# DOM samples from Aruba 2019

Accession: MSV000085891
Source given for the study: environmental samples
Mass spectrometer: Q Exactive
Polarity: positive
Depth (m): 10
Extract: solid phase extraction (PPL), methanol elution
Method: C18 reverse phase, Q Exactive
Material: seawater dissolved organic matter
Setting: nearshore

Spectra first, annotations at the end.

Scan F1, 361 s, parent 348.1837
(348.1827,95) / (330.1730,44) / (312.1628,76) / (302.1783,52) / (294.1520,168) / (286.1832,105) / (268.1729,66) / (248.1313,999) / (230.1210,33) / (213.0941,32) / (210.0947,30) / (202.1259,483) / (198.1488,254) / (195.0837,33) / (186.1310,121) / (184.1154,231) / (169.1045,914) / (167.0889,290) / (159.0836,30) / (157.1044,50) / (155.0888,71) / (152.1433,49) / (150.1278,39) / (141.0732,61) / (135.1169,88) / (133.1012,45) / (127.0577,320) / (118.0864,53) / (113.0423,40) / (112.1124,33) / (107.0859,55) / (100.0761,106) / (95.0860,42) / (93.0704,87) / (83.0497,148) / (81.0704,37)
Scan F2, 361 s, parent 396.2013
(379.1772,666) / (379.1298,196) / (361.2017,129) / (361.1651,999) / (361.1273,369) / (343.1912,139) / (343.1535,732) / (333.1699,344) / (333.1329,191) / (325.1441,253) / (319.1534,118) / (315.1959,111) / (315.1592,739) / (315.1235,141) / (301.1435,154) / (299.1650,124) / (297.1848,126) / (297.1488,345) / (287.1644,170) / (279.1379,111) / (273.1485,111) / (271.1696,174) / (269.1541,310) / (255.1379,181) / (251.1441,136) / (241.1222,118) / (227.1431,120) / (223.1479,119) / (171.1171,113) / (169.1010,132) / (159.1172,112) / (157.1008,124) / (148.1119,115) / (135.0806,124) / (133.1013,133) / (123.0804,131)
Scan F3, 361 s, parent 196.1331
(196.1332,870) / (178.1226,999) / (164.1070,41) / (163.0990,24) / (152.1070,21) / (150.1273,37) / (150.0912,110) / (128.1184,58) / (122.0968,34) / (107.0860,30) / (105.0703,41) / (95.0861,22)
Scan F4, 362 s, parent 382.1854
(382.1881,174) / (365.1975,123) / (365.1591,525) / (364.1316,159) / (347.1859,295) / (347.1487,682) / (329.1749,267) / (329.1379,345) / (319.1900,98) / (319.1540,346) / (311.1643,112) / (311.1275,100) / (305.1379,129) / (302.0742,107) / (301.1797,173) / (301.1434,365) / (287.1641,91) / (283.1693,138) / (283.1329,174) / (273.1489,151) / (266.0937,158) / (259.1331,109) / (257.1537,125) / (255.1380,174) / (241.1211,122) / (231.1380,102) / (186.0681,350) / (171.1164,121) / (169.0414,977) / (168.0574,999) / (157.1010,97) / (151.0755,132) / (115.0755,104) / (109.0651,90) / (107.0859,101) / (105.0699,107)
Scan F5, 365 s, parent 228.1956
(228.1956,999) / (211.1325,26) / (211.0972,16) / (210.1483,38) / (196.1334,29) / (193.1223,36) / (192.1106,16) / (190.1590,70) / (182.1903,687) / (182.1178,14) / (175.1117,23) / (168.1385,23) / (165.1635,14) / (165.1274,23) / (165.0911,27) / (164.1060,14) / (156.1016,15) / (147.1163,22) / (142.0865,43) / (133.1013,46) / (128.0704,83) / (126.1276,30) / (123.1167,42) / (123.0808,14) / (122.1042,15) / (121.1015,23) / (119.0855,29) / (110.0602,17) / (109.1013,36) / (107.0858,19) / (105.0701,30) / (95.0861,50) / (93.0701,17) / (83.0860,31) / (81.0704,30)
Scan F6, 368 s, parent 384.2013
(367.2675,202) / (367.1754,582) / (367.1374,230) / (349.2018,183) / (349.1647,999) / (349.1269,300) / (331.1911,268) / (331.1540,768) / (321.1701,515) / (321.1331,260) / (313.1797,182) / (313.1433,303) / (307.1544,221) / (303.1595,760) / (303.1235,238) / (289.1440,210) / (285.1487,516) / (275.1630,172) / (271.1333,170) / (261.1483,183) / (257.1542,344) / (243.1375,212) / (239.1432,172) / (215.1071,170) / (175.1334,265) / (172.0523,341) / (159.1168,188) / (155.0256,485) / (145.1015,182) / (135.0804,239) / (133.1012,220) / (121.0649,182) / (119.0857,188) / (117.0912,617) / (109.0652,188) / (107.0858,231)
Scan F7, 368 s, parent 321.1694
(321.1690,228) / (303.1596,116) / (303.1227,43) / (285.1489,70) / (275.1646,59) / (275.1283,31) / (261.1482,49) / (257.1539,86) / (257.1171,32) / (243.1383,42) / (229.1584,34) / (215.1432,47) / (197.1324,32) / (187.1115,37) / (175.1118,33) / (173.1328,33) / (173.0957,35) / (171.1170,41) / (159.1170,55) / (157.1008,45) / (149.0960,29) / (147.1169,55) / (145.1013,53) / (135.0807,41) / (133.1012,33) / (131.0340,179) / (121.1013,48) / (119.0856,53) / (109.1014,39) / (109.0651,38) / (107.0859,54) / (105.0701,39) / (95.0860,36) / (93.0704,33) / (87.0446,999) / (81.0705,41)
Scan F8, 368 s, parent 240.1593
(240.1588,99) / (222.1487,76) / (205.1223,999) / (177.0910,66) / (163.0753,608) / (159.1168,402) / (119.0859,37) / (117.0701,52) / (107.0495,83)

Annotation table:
F1 (348.1837): Likely formula C16H29NO5S ([M+H]+, ion C16H30NO5S+). Likely class: Carboxylic acids and derivatives.
Peaks: 83.0497 = C5H7O+; 93.0704 = C7H9+; 95.0860 = C7H11+; 100.0761 = C5H10NO+; 107.0859 = C8H11+; 113.0423 = C6H9S+; 118.0864 = C5H12NO2+; 127.0577 = C7H11S+; 133.1012 = C10H13+; 135.1169 = C10H15+; 141.0732 = C8H13S+; 152.1433 = C10H18N+; 155.0888 = C9H15S+; 157.1044 = C9H17S+; 167.0889 = C10H15S+; 169.1045 = C10H17S+; 184.1154 = C10H18NS+; 186.1310 = C10H20NS+; 198.1488 = C11H20NO2+; 202.1259 = C10H20NOS+; 248.1313 = C11H22NO3S+; 268.1729 = C15H26NOS+ (CH4O4 lost); 286.1832 = C15H28NO2S+ (CH2O3 lost); 294.1520 = C16H24NO2S+ (3 H2O lost); 302.1783 = C15H28NO3S+ (CH2O2 lost); 312.1628 = C16H26NO3S+ (2 H2O lost); 330.1730 = C16H28NO4S+ (H2O lost); 348.1827 = C16H30NO5S+ (precursor)
F2 (396.2013): Likely formula C20H26O7 ([M+NH4]+, ion C20H30NO7+). Estimated probability 0.95.
Peaks: 123.0804 = C8H11O+; 133.1013 = C10H13+; 135.0806 = C9H11O+; 157.1008 = C12H13+; 159.1172 = C12H15+; 169.1010 = C13H13+; 171.1171 = C13H15+; 223.1479 = C17H19+; 227.1431 = C16H19O+; 251.1441 = C18H19O+; 255.1379 = C17H19O2+; 269.1541 = C18H21O2+; 271.1696 = C18H23O2+; 273.1485 = C17H21O3+; 279.1379 = C19H19O2+; 287.1644 = C18H23O3+; 297.1488 = C19H21O3+ (CH9NO4 lost); 299.1650 = C19H23O3+ (CH7NO4 lost); 301.1435 = C18H21O4+ (C2H9NO3 lost); 315.1235 = C18H19O5+ (C2H11NO2 lost); 315.1592 = C19H23O4+ (CH7NO3 lost); 319.1534 = C18H23O5+ (C2H7NO2 lost); 325.1441 = C20H21O4+ (H9NO3 lost); 333.1329 = C18H21O6+ (C2H9NO lost); 333.1699 = C19H25O5+ (CH5NO2 lost); 343.1535 = C20H23O5+ (2 H2O + NH3 lost); 361.1651 = C20H25O6+ (H2O + NH3 lost)
F3 (196.1331): The ion is C11H18NO2+.
Peaks: 105.0703 = C8H9+ (C3H9NO2 lost); 150.0912 = C9H12NO+ (C2H6O lost); 164.1070 = C10H14NO+ (CH4O lost); 178.1226 = C11H16NO+ (H2O lost); 196.1332 = C11H18NO2+ (precursor)
F4 (382.1854): Likely formula C19H24O7 ([M+NH4]+, ion C19H28NO7+). Estimated probability 0.99.
Peaks: 105.0699 = C8H9+; 107.0859 = C8H11+; 109.0651 = C7H9O+; 115.0755 = C6H11O2+; 151.0755 = C9H11O2+; 157.1010 = C12H13+; 168.0574 = C12H8O+•; 171.1164 = C13H15+; 186.0681 = C12H10O2+•; 231.1380 = C15H19O2+; 255.1380 = C17H19O2+; 257.1537 = C17H21O2+; 259.1331 = C16H19O3+; 266.0937 = C17H14O3+•; 273.1489 = C17H21O3+; 283.1329 = C18H19O3+ (CH9NO4 lost); 287.1641 = C18H23O3+ (CH5NO4 lost); 301.1434 = C18H21O4+ (CH7NO3 lost); 305.1379 = C17H21O5+ (C2H7NO2 lost); 311.1275 = C19H19O4+ (H9NO3 lost); 319.1540 = C18H23O5+ (CH5NO2 lost); 329.1379 = C19H21O5+ (2 H2O + NH3 lost); 347.1487 = C19H23O6+ (H2O + NH3 lost); 365.1591 = C19H25O7+ (NH3 lost); 382.1881 = C19H28NO7+ (precursor)
F5 (228.1956): Likely formula C13H25NO2 ([M+H]+, ion C13H26NO2+). Likely class: Carboxylic acids and derivatives. Estimated probability 0.95.
Peaks: 81.0704 = C6H9+; 83.0860 = C6H11+; 95.0861 = C7H11+; 105.0701 = C8H9+; 109.1013 = C8H13+; 119.0855 = C9H11+; 123.1167 = C9H15+; 126.1276 = C8H16N+; 128.0704 = C6H10NO2+; 133.1013 = C10H13+ (C3H13NO2 lost); 142.0865 = C7H12NO2+ (C6H14 lost); 182.1903 = C12H24N+ (CH2O2 lost); 228.1956 = C13H26NO2+ (precursor)
F6 (384.2013): Likely formula C19H26O7 ([M+NH4]+, ion C19H30NO7+). Estimated probability 0.91.
Peaks: 107.0858 = C8H11+; 109.0652 = C7H9O+; 117.0912 = C6H13O2+; 119.0857 = C9H11+; 121.0649 = C8H9O+; 133.1012 = C10H13+; 135.0804 = C9H11O+; 145.1015 = C11H13+; 159.1168 = C12H15+; 172.0523 = C11H8O2+•; 175.1334 = C9H19O3+; 239.1432 = C17H19O+; 243.1375 = C16H19O2+; 257.1542 = C17H21O2+; 261.1483 = C16H21O3+; 271.1333 = C17H19O3+; 285.1487 = C18H21O3+ (CH9NO4 lost); 289.1440 = C17H21O4+ (C2H9NO3 lost); 303.1235 = C17H19O5+ (C2H11NO2 lost); 303.1595 = C18H23O4+ (CH7NO3 lost); 307.1544 = C17H23O5+ (C2H7NO2 lost); 313.1433 = C19H21O4+ (H9NO3 lost); 321.1331 = C17H21O6+ (C2H9NO lost); 321.1701 = C18H25O5+ (CH5NO2 lost); 331.1540 = C19H23O5+ (2 H2O + NH3 lost); 349.1647 = C19H25O6+ (H2O + NH3 lost); 367.1754 = C19H27O7+ (NH3 lost)
F7 (321.1694): The ion is C18H25O5+.
Peaks: 81.0705 = C6H9+; 87.0446 = C4H7O2+; 107.0859 = C8H11+; 119.0856 = C9H11+; 121.1013 = C9H13+; 131.0340 = C5H7O4+; 135.0807 = C9H11O+; 145.1013 = C11H13+; 147.1169 = C11H15+; 157.1008 = C12H13+; 159.1170 = C12H15+; 171.1170 = C13H15+; 215.1432 = C15H19O+; 243.1383 = C16H19O2+ (C2H6O3 lost); 257.1539 = C17H21O2+ (CH2O2 + H2O lost); 261.1482 = C16H21O3+ (C2H4O2 lost); 275.1646 = C17H23O3+ (CH2O2 lost); 285.1489 = C18H21O3+ (2 H2O lost); 303.1596 = C18H23O4+ (H2O lost); 321.1690 = C18H25O5+ (precursor)
F8 (240.1593): The ion is C13H22NO3+. Likely class: Phenylpropanoic acids.
Peaks: 107.0495 = C7H7O+; 117.0701 = C9H9+; 159.1168 = C12H15+ (CH7NO3 lost); 163.0753 = C10H11O2+ (C3H11NO lost); 177.0910 = C11H13O2+ (C2H9NO lost); 205.1223 = C13H17O2+ (H2O + NH3 lost); 222.1487 = C13H20NO2+ (H2O lost); 240.1588 = C13H22NO3+ (precursor)
